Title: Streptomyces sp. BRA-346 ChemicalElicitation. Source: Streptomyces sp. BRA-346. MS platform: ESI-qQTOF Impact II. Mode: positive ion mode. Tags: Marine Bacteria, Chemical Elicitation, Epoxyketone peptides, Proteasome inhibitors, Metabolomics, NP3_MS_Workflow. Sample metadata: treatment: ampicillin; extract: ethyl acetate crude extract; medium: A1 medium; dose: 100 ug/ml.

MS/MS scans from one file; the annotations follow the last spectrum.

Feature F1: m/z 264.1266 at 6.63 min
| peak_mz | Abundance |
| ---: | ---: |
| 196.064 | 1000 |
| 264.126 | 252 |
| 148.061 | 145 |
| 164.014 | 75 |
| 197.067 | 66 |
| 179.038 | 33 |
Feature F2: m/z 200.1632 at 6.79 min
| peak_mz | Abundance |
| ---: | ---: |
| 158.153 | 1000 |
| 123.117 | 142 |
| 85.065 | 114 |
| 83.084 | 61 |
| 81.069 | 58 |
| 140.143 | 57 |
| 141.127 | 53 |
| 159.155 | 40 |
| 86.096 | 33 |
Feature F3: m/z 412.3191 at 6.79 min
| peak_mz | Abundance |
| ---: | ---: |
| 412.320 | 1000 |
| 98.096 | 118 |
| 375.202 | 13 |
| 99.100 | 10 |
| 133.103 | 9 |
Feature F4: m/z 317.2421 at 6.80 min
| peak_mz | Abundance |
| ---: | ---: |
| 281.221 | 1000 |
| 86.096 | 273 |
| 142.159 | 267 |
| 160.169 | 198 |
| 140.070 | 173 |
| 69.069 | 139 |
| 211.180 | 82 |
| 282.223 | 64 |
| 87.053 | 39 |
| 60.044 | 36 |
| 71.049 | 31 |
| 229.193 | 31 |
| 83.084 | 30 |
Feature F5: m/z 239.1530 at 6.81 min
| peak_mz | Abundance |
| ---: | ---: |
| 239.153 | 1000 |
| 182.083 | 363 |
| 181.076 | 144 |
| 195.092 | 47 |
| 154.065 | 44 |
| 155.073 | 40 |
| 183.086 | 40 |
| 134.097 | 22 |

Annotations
F1 (264.1266): Ion C12H18N5S+, likely [M+H]+ of C12H17N5S; structure open. Class: Imidazopyrimidines. Confidence 0.99.
Fragment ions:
148.061 C6H6N5+ (C6H12S lost)
196.064 C7H10N5S+ (C5H8 lost)
264.126 C12H18N5S+ (precursor)
Candidates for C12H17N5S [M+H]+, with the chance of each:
CSc1nc(NCC=C(C)C)c2ncn(C)c2n1: 0.48
CSc1nc(NCC=C(C)C)c2c(ncn2C)n1: 0.05
CSc1nc(NCC=C(C)C)c2n[nH]c(C)c2n1: 0.03
CSc1nc(NCC=C(C)C)c2[nH]c(C)nc2n1 (in silico): 0.03
none of these: 0.41
F2 (200.1632): Ion C11H22NO2+, likely [M+H]+ of C11H21NO2; structure open. Confidence 0.97.
Fragment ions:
81.069 C6H9+ (C5H13NO2 lost)
83.084 C6H11+ (C5H11NO2 lost)
85.065 C5H9O+ (C6H13NO lost)
123.117 C9H15+ (C2H7NO2 lost)
140.143 C9H18N+ (C2H4O2 lost)
141.127 C9H17O+ (C2H5NO lost)
158.153 C9H20NO+ (C2H2O lost)
Candidates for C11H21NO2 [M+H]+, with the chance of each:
N-(8-oxononyl)acetamide, CC(=O)CCCCCCCNC(C)=O: 0.07
N-(7-oxononyl)acetamide, CCC(=O)CCCCCCNC(C)=O: 0.03
none of these: 0.90
F3 (412.3191): Composition C27H42NO2+; not identified further.
Fragment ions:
98.096 C6H12N+
412.320 C27H42NO2+ (precursor)
F4 (317.2421): Ion C16H33N2O4+, likely [M+H]+ of C16H32N2O4; structure open. Confidence 0.99.
Fragment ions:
69.069 C5H9+
86.096 C5H12N+
140.070 C7H10NO2+ (C9H23NO2 lost)
142.159 C9H20N+ (C7H13NO4 lost)
160.169 C9H22NO+ (C7H11NO3 lost)
211.180 C12H23N2O+ (C4H10O3 lost)
281.221 C16H29N2O2+ (2 H2O lost)
F5 (239.1530): Composition C16H19N2+; not identified further.
Fragment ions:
155.073 C11H9N+•
181.076 C12H9N2+ (C4H10 lost)
182.083 C12H10N2+•
195.092 C13H11N2+ (C3H8 lost)
239.153 C16H19N2+ (precursor)
